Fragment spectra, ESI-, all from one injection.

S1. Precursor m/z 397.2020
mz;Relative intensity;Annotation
57.0345;11;C3H5O-
83.0139;10;C4H3O2-
125.0245;100;C6H5O3-
126.0279;4;
Assignment: Likely formula C24H30O5 ([M-H]-, ion C24H29O5-). Energy setting: 27.5.

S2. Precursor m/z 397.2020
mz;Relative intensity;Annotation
57.0345;10;C3H5O-
83.0139;11;C4H3O2-
125.0245;100;C6H5O3-
Assignment: Likely formula C24H30O5 ([M-H]-, ion C24H29O5-). Energy setting: 27.5.

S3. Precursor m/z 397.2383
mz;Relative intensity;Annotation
55.0187;1;C3H3O-
57.0344;1;C3H5O-
59.0138;1;C2H3O2-
71.0503;5;C4H7O-
79.0189;3;C5H3O-
83.0140;1;C4H3O2-
93.0346;1;C6H5O-
95.0503;9;C6H7O-
97.0293;3;C5H5O2-
107.0499;1;C7H7O-
109.0294;1;C6H5O2-
121.0296;2;C7H5O2-
135.0449;1;C8H7O2-
137.0243;1;C7H5O3-
138.0322;3;C7H6O3-•
139.0403;13;C7H7O3-
149.0607;1;C9H9O2-
165.0194;6;C8H5O4-
166.0272;12;C8H6O4-•
179.0355;1;C9H7O4-
180.0429;6;C9H8O4-•
189.0556;1;C11H9O3-
191.1075;1;C12H15O2-
193.0507;7;C10H9O4-
194.0573;1;
198.0167;1;
205.1223;1;
207.0665;2;C11H11O4- (loss of C14H22)
235.0980;1;C13H15O4- (loss of C12H18)
249.1139;3;C14H17O4- (loss of C11H16)
250.1192;1;
299.2014;1;C20H27O2- (loss of C5H6O2)
304.1673;1;
353.2489;10;C24H33O2- (loss of CO2)
354.2515;2;
397.2384;100;C25H33O4- (precursor)
Assignment: Likely formula C25H34O4 ([M-H]-, ion C25H33O4-). Likely class: Organooxygen compounds. Energy setting: 27.5.
Chance of each structure for C25H34O4 [M-H]-: CCC=CCC=CCC=CCC=CCCCCC(=O)c1c(O)cc(O)c(C)c1O (in silico) (0.15); not listed (0.85)

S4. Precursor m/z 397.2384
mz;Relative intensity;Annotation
55.0187;1;C3H3O-
57.0344;1;C3H5O-
59.0138;1;C2H3O2-
71.0502;4;C4H7O-
79.0189;2;C5H3O-
95.0503;9;C6H7O-
97.0294;3;C5H5O2-
97.0657;1;C6H9O-
109.0291;1;C6H5O2-
121.0296;2;C7H5O2-
129.0657;1;
135.0460;1;C8H7O2-
137.0244;1;C7H5O3-
138.0322;2;C7H6O3-•
139.0403;12;C7H7O3-
149.0608;1;C9H9O2-
165.0195;4;C8H5O4-
166.0274;9;C8H6O4-•
179.9022;1;
180.0430;4;C9H8O4-•
193.0510;6;C10H9O4-
198.0167;1;
207.0654;1;
235.0982;1;C13H15O4- (loss of C12H18)
249.1132;2;C14H17O4- (loss of C11H16)
297.1874;1;C20H25O2- (loss of C5H8O2)
297.8261;1;
299.2017;1;C20H27O2- (loss of C5H6O2)
353.2486;8;C24H33O2- (loss of CO2)
354.2513;1;
397.2384;100;C25H33O4- (precursor)
Assignment: Likely formula C25H34O4 ([M-H]-, ion C25H33O4-). Likely class: Organooxygen compounds. Energy setting: 27.5.
Chance of each structure for C25H34O4 [M-H]-: CCC=CCC=CCC=CCC=CCCCCC(=O)c1c(O)cc(O)c(C)c1O (in silico) (0.15); not listed (0.85)

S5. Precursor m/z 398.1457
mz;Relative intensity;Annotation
59.0138;5;C2H3O2-
61.9884;100;
139.0403;15;C7H7O3-
153.0559;6;C8H9O3-
275.1295;5;C16H19O4- (loss of C2H5NO5)
335.1510;13;
Assignment: The ion is best explained as C18H24NO9-. Energy setting: 27.5.

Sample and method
Organism listed for the study: Syzygium hancei
Mass spectrometer: Q Exactive
Data set: Reference metabolome of Syzygium hancei, several tissues, redundant spectra removed
